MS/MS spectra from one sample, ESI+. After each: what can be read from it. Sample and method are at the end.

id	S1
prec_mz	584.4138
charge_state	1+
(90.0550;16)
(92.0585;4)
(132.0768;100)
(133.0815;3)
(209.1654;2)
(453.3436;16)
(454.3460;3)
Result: No annotation. It comes off at 14.3 min. CE 53.

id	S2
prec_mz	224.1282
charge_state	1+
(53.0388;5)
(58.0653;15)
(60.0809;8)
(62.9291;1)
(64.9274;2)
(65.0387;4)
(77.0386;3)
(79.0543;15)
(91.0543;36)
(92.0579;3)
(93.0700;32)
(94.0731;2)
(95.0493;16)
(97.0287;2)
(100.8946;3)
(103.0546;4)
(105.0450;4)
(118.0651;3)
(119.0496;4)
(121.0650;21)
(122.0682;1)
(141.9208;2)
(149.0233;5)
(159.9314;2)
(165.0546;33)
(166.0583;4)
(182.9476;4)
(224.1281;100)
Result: Ion formula C12H18NO3+; adduct and structure open. It comes off at 14.3 min. CE 53.
Chance of each structure for C12H18NO3 [M]+: tyrosine betaine, C[N+](C)(C)C(Cc1ccc(O)cc1)C(=O)O, p=10% | C[N+](C)(C)CC(OC(=O)O)c1ccccc1 (in silico), p=5% | none of these, p=85%
Peak assignments: 224.1281 C12H18NO3+ precursor | 165.0546 C9H9O3+ loss of C3H9N | 121.0650 C8H9O+ | 119.0496 C8H7O+ | 118.0651 C8H8N+ | 103.0546 C8H7+ | 97.0287 C5H5O2+ | 95.0493 C6H7O+ | 93.0700 C7H9+ | 91.0543 C7H7+ | 79.0543 C6H7+ | 77.0386 C6H5+ | 65.0387 C5H5+ | 60.0809 C3H10N+ | 58.0653 C3H8N+ | 53.0388 C4H5+

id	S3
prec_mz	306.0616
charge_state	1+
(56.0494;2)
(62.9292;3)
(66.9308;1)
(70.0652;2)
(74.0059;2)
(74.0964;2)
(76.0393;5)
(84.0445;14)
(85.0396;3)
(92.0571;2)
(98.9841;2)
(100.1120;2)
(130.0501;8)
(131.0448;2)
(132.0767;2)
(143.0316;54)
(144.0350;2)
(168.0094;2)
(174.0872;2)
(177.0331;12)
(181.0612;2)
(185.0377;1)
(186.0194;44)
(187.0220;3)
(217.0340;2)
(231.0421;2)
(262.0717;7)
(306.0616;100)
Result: Likely formula C9H17NO7S ([M+Na]+, ion C9H17NNaO7S+). It comes off at 14.3 min. CE 53.
Chance of each structure for C9H17NO7S [M+Na]+: O=CC(NC(CS)C(=O)O)C(O)C(O)C(O)CO, p=13% | O=C(O)C1CSC(C(O)C(O)C(O)C(O)CO)N1, p=11% | none of these, p=76%
Peak assignments: 306.0616 C9H17NNaO7S+ precursor | 262.0717 C8H17NNaO5S+ loss of CO2 | 186.0194 C5H9NNaO3S+ | 143.0316 C4H8NaO4+ | 130.0501 C5H8NO3+ | 84.0445 C4H6NO+ | 76.0393 C2H6NO2+ | 70.0652 C4H8N+

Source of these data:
Mass spectrometer: Thermo Q Exactive Orbitrap
Run details: run type: pooled QC; method: MS/MS positive mode; material: Cultured cells; chromatography: HILIC; SeQuant ZIC-pHILIC (150 x 4.2 mm, 5 um)
Study: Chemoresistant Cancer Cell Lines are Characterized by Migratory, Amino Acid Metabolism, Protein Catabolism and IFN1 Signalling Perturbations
